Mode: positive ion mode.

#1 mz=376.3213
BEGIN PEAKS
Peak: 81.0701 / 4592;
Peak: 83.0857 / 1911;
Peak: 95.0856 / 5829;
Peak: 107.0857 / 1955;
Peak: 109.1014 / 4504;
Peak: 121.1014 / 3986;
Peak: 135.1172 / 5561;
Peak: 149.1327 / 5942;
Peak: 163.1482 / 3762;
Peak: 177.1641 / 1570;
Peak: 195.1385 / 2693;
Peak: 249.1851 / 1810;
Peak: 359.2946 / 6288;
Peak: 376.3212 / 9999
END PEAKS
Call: Fragments: 359.2946 C24H39O2+, 149.1327 C11H17+, 95.0856 C7H11+. The ion is C24H42NO2+. Observed at 253 s.

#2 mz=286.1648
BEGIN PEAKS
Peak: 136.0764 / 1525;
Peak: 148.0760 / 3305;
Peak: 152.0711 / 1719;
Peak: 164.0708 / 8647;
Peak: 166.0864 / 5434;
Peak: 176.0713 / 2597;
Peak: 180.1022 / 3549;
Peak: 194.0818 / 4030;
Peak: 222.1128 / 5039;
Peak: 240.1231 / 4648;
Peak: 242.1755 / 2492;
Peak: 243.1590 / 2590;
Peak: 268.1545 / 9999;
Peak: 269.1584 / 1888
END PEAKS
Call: Assigned ions: 268.1545 C14H22NO4+, 222.1128 C12H16NO3+, 166.0864 C9H12NO2+. The ion is C14H24NO5+. Observed at 206 s.

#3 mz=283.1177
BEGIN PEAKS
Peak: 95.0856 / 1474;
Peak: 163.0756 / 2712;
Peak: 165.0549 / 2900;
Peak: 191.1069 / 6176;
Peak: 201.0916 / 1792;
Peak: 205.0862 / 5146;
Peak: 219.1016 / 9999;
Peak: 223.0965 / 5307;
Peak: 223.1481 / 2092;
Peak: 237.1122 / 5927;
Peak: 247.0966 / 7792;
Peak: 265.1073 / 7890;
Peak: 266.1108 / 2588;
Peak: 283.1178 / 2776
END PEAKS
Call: Assigned ions: 265.1073 C14H17O5+, 247.0966 C14H15O4+, 219.1016 C13H15O3+. Likely formula C14H18O6 ([M+H]+, ion C14H19O6+). Observed at 233 s.

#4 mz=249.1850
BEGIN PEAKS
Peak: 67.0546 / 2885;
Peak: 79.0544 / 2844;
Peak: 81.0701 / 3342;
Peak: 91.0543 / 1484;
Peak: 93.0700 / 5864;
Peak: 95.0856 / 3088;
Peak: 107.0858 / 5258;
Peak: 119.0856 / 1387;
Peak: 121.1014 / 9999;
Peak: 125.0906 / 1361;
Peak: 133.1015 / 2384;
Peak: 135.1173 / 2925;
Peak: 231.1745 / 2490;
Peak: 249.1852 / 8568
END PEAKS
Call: Peaks explained: 135.1173 C10H15+, 121.1014 C9H13+, 107.0858 C8H11+, 95.0856 C7H11+, 93.0700 C7H9+, 81.0701 C6H9+. The ion is C16H25O2+. Observed at 236 s.

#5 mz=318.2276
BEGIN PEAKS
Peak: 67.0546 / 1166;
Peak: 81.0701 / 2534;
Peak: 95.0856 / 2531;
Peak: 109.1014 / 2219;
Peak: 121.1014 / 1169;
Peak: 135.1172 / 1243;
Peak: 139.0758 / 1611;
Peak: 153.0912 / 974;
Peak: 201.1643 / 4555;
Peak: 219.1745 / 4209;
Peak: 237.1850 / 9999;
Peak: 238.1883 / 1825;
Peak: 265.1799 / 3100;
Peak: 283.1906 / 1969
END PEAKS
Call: Peaks explained: 237.1850 C15H25O2+, 219.1745 C15H23O+, 201.1643 C15H21+. The ion is C16H32NO5+. Observed at 242 s.

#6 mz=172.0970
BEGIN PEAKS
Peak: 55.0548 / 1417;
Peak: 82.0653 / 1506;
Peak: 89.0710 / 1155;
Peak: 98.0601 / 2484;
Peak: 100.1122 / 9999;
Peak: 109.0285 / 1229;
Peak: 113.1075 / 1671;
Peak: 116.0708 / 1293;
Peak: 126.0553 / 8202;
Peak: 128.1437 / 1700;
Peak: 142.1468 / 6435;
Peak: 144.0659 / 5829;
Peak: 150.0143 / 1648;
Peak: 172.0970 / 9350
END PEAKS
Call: Peaks explained: 126.0553 C6H8NO2+, 100.1122 C6H14N+. Likely formula C8H13NO3 ([M+H]+, ion C8H14NO3+). Observed at 244 s.
Structure candidates for C8H13NO3 [M+H]+, most likely first: ethyl 2-oxopiperidine-3-carboxylate, CCOC(=O)C1CCCNC1=O: 0.20; other: 0.80

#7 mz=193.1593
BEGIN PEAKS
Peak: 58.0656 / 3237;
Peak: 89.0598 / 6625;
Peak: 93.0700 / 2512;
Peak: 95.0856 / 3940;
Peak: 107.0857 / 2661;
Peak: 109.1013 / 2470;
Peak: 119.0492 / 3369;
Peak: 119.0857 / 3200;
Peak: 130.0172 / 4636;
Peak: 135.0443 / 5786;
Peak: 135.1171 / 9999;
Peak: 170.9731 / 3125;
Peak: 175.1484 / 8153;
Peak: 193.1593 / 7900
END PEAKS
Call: Fragments: 175.1484 C13H19+, 135.1171 C10H15+. The ion is C13H21O+. Possibly formed in the source. Observed at 247 s.

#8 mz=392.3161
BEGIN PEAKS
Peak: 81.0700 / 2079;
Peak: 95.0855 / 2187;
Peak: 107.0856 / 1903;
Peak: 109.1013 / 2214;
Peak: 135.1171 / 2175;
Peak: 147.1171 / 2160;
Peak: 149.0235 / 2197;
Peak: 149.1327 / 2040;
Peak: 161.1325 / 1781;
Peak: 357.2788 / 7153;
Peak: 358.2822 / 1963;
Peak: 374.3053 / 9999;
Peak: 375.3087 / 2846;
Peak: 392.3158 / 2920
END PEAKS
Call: Main product ions: 374.3053 C24H40NO2+, 357.2788 C24H37O2+, 149.0235 C8H5O3+, 109.1013 C8H13+. The ion is C24H42NO3+. Class: Steroids and steroid derivatives. Observed at 232 s.

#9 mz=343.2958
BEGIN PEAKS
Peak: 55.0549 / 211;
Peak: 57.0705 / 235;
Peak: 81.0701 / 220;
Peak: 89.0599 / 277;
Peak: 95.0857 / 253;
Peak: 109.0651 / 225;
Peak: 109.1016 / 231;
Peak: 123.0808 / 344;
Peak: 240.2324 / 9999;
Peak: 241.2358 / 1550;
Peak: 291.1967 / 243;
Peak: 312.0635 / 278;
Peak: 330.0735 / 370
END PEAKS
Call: The ion is C19H39N2O3+. Class: Carboxylic acids and derivatives. Observed at 253 s.

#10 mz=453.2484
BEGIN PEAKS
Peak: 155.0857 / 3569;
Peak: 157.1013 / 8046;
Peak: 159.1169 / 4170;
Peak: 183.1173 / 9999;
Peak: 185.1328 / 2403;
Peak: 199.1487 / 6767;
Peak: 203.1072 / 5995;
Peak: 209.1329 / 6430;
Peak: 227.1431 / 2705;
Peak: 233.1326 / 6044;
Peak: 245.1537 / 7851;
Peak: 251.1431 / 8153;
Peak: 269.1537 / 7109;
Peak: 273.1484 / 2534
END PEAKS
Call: Main product ions: 245.1537 C16H21O2+, 183.1173 C14H15+, 157.1013 C12H13+. Likely formula C24H36O8 ([M+H]+, ion C24H37O8+). Observed at 231 s.
Structure candidates for C24H36O8 [M+H]+, most likely first: CCC(C)C(=O)OC1CC(C(=O)O)C=C2C=CC(C)C(CCC(O)CC(O)CC(=O)O)C21: 0.44; CCC(C)C(=O)OC1(O)C2C(=CC(C)C1(O)O)C=CC(C)C2CCC1CC(O)CC(=O)O1: 0.04; other: 0.52

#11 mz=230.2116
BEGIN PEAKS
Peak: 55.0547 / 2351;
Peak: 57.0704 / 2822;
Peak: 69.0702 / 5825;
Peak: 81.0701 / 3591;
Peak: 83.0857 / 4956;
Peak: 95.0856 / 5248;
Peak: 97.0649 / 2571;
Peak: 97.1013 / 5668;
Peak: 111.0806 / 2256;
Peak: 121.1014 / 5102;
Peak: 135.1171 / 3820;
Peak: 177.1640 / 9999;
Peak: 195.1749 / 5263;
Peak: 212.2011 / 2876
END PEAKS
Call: Fragments: 195.1749 C13H23O+, 177.1640 C13H21+, 97.1013 C7H13+, 69.0702 C5H9+. The ion is C13H28NO2+. Observed at 233 s.

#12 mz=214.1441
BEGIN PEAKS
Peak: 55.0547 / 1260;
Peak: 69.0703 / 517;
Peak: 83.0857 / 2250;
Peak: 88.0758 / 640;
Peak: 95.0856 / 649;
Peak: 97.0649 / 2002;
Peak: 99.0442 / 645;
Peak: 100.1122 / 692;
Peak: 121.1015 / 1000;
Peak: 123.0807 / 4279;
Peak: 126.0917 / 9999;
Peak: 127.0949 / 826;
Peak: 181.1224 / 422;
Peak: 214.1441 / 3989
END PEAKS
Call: Assigned ions: 126.0917 C7H12NO+, 123.0807 C8H11O+, 121.1015 C9H13+, 97.0649 C6H9O+, 83.0857 C6H11+, 55.0547 C4H7+. The ion is C11H20NO3+. Observed at 207 s.

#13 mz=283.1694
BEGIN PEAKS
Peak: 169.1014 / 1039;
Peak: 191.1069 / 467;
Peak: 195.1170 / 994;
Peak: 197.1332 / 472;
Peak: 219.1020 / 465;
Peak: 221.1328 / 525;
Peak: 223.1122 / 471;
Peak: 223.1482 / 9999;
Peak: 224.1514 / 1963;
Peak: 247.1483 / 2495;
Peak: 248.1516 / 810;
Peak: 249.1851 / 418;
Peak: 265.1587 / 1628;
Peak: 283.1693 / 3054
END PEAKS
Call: Assigned ions: 265.1587 C19H21O+, 247.1483 C19H19+, 223.1482 C17H19+, 169.1014 C13H13+. The ion is C19H23O2+. Observed at 238 s.

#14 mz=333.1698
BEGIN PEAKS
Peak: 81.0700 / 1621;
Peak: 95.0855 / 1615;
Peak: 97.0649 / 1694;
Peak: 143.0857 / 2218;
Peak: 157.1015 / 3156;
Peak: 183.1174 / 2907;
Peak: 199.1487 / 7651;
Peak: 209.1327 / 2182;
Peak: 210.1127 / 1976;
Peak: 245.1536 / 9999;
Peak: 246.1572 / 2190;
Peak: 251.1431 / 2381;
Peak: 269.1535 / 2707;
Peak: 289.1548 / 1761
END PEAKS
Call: Fragment formulas: 245.1536 C16H21O2+, 199.1487 C15H19+, 183.1174 C14H15+, 157.1015 C12H13+. The ion is C19H25O5+. Observed at 231 s.

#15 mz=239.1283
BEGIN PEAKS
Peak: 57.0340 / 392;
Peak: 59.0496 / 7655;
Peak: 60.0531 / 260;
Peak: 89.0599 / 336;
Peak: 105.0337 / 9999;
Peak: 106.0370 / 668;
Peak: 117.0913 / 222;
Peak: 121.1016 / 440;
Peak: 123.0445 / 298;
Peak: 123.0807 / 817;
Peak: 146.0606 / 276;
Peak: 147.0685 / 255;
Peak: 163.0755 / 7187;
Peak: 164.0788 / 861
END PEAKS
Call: Fragments: 105.0337 C7H5O+, 59.0496 C3H7O+. Likely formula C13H18O4 ([M+H]+, ion C13H19O4+). Observed at 232 s.
Structure candidates for C13H18O4 [M+H]+, most likely first: 2-[2-(2-methoxyethoxy)ethoxy]-1-phenylethanone, COCCOCCOCC(=O)c1ccccc1: 0.14; 1-(2-hydroxypropoxy)propan-2-yl benzoate, CC(O)COCC(C)OC(=O)c1ccccc1: 0.09; other: 0.77

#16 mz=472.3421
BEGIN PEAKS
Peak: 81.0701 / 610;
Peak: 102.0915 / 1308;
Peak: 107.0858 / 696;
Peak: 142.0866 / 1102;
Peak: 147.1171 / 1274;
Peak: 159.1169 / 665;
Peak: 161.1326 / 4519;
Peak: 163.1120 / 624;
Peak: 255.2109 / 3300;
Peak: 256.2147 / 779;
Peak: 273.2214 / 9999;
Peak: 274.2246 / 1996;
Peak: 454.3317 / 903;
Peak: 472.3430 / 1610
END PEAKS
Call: Fragment formulas: 273.2214 C19H29O+, 255.2109 C19H27+, 161.1326 C12H17+. The ion is C29H46NO4+. Observed at 228 s.

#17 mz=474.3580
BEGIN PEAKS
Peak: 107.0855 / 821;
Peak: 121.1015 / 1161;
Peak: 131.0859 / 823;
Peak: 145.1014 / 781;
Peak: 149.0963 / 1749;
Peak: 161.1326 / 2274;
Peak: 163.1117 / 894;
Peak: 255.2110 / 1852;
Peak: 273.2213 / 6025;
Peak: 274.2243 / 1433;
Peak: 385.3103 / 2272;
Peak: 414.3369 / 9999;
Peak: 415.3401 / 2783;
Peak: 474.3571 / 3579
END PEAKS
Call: Main product ions: 414.3369 C27H44NO2+, 273.2213 C19H29O+, 161.1326 C12H17+. The ion is C29H48NO4+. Observed at 240 s.

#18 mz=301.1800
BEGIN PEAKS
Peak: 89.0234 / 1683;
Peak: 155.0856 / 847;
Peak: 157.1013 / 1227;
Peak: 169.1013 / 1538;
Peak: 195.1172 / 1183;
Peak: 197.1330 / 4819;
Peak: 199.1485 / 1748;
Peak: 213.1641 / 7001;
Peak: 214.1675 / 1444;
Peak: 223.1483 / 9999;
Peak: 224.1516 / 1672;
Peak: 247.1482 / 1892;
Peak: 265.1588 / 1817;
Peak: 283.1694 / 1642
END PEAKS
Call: Main product ions: 247.1482 C19H19+, 223.1483 C17H19+, 213.1641 C16H21+, 197.1330 C15H17+. The ion is C19H25O3+. Observed at 237 s.

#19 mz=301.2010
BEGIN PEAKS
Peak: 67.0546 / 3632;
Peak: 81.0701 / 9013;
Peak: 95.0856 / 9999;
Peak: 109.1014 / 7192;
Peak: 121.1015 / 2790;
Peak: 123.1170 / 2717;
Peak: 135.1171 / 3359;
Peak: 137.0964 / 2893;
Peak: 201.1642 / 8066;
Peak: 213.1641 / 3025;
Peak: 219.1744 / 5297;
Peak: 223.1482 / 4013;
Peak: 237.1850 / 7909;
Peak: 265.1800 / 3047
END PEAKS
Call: Fragment formulas: 95.0856 C7H11+, 81.0701 C6H9+. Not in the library, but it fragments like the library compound (O=C(O)CCCCCCCCCCC(=O)CCCCC(=O)O) offset by -14.0157 = -CH2. So [M+H]+ of C16H28O5. Treat the relationship as a lead only. Observed at 242 s.

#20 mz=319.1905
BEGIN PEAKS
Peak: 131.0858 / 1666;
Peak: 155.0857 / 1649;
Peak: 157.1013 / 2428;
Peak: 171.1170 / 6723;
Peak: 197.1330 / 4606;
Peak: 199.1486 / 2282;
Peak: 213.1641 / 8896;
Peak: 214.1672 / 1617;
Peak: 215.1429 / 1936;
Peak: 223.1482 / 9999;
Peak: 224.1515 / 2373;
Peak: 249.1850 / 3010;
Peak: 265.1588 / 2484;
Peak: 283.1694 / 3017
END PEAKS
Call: Peaks explained: 283.1694 C19H23O2+, 249.1850 C16H25O2+, 223.1482 C17H19+, 213.1641 C16H21+, 197.1330 C15H17+, 171.1170 C13H15+. Likely formula C19H26O4 ([M+H]+, ion C19H27O4+). Observed at 238 s.

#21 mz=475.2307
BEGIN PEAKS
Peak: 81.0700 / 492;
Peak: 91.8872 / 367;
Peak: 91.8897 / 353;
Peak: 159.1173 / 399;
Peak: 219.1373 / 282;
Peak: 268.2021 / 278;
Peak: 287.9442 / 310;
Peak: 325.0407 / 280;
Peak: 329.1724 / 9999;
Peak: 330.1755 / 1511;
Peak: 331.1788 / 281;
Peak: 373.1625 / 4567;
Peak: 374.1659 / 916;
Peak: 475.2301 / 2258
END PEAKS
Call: Main product ions: 373.1625 C19H26NaO6+, 329.1724 C18H26NaO4+, 81.0700 C6H9+. Likely formula C24H36O8 ([M+Na]+, ion C24H36NaO8+). Observed at 231 s.
Structure candidates for C24H36O8 [M+Na]+, most likely first: CCC(C)C(=O)OC1CC(C(=O)O)C=C2C=CC(C)C(CCC(O)CC(O)CC(=O)O)C21: 0.43; CCC(C)C(=O)OC1CC(O)C=C2C=CC(C)C(CCC(O)CC(O)C(C=O)C(=O)O)C21: 0.06; other: 0.51

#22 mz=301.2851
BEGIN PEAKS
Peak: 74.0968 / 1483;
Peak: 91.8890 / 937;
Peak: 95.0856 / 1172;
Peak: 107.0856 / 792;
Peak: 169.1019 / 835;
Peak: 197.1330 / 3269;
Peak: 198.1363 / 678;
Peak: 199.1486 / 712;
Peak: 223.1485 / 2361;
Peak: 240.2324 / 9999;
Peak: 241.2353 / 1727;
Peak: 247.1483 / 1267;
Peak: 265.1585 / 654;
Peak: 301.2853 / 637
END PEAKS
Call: Likely formula C17H36N2O2 ([M+H]+, ion C17H37N2O2+). Observed at 252 s.
Structure candidates, most likely first: lauramidopropyl dimethylamine oxide, CCCCCCCCCCCC(=O)NCCC[N+](C)(C)[O-] as [M+H]+: 0.38; 3-(dodecanoylamino)propyl-hydroxy-dimethylazanium, CCCCCCCCCCCC(=O)NCCC[N+](C)(C)O as [M]+: 0.05; N-[3-(2-aminoethoxy)propyl]dodecanamide, CCCCCCCCCCCC(=O)NCCCOCCN as [M+H]+: 0.04; N-[3-(2-hydroxyethylamino)propyl]dodecanamide, CCCCCCCCCCCC(=O)NCCCNCCO as [M+H]+: 0.04; other: 0.49

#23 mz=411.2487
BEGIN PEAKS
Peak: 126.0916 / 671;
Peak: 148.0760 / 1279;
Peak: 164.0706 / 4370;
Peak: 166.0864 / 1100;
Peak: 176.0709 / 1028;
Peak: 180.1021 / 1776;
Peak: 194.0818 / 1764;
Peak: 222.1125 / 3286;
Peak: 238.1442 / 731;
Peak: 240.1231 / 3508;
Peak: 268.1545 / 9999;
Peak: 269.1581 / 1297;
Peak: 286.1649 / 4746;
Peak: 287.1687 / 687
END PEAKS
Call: Fragments: 286.1649 C14H24NO5+, 268.1545 C14H22NO4+, 164.0706 C9H10NO2+. Likely formula C21H34N2O6 ([M+H]+, ion C21H35N2O6+). Observed at 230 s.

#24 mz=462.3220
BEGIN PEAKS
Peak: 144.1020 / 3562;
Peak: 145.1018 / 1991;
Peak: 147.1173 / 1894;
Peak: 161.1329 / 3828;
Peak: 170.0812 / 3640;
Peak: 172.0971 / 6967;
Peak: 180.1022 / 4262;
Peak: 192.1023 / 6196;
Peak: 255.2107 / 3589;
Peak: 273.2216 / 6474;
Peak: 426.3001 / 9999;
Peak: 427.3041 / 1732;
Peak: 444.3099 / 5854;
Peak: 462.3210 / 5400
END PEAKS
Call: Fragment formulas: 426.3001 C27H40NO3+, 273.2216 C19H29O+, 192.1023 C11H14NO2+, 172.0971 C8H14NO3+. The ion is C27H44NO5+. Observed at 213 s.

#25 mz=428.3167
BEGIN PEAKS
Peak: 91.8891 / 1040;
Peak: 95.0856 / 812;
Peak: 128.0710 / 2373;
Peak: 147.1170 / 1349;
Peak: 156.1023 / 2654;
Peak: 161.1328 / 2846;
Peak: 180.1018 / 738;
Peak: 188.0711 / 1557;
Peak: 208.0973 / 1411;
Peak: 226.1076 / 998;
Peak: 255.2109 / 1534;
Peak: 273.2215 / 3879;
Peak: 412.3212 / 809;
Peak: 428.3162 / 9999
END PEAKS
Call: Fragment formulas: 273.2215 C19H29O+, 255.2109 C19H27+, 188.0711 C11H10NO2+, 161.1328 C12H17+, 156.1023 C8H14NO2+, 128.0710 C6H10NO2+. Ion formula probably C27H42NO3+. Observed at 211 s.

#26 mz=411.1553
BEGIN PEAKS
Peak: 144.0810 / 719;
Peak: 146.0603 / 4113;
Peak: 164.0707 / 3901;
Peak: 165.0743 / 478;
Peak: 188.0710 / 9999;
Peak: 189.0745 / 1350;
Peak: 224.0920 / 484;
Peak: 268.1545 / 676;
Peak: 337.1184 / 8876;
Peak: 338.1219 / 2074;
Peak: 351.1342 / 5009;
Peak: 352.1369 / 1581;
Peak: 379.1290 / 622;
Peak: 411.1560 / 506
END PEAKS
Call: Fragments: 351.1342 C20H19N2O4+, 337.1184 C19H17N2O4+, 188.0710 C11H10NO2+, 164.0707 C9H10NO2+, 146.0603 C9H8NO+, 144.0810 C10H10N+. The ion is C22H23N2O6+. Observed at 234 s.

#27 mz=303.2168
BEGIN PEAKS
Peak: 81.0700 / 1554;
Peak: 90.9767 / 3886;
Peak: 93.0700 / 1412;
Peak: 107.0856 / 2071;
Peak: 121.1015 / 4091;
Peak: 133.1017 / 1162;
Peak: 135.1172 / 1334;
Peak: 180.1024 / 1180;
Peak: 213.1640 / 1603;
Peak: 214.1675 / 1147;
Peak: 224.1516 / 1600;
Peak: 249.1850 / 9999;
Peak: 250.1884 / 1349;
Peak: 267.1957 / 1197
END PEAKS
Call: Fragment formulas: 249.1850 C16H25O2+, 121.1015 C9H13+. Likely formula C16H30O5 ([M+H]+, ion C16H31O5+). Class: Fatty Acyls. Observed at 236 s.

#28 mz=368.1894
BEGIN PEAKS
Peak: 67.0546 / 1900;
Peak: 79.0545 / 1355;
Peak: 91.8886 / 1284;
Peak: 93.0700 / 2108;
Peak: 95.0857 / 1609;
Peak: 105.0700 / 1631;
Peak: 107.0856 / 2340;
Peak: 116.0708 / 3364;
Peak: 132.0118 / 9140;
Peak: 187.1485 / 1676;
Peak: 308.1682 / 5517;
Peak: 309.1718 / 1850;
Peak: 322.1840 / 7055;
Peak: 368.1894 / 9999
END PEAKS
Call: Peaks explained: 322.1840 C18H28NO2S+, 132.0118 C4H6NO2S+. Likely formula C19H29NO4S ([M+H]+, ion C19H30NO4S+). Observed at 240 s.

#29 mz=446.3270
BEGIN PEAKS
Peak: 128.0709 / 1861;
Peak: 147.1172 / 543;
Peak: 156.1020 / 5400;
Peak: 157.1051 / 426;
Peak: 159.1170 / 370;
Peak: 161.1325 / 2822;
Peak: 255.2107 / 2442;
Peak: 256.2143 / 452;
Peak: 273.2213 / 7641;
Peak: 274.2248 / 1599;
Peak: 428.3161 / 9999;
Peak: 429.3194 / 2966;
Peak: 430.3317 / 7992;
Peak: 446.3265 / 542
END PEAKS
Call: The ion is C27H44NO4+. Observed at 210 s.

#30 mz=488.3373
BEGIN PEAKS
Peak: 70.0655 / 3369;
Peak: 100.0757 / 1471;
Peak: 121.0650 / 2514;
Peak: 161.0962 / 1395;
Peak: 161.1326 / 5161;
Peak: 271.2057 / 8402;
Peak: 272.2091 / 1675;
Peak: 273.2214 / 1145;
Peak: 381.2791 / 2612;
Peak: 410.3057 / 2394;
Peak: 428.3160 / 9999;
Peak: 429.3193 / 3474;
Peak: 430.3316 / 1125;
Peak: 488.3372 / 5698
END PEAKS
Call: Fragment formulas: 428.3160 C27H42NO3+, 381.2791 C26H37O2+, 271.2057 C19H27O+, 161.1326 C12H17+, 121.0650 C8H9O+, 70.0655 C4H8N+. The ion is C29H46NO5+. Observed at 234 s.
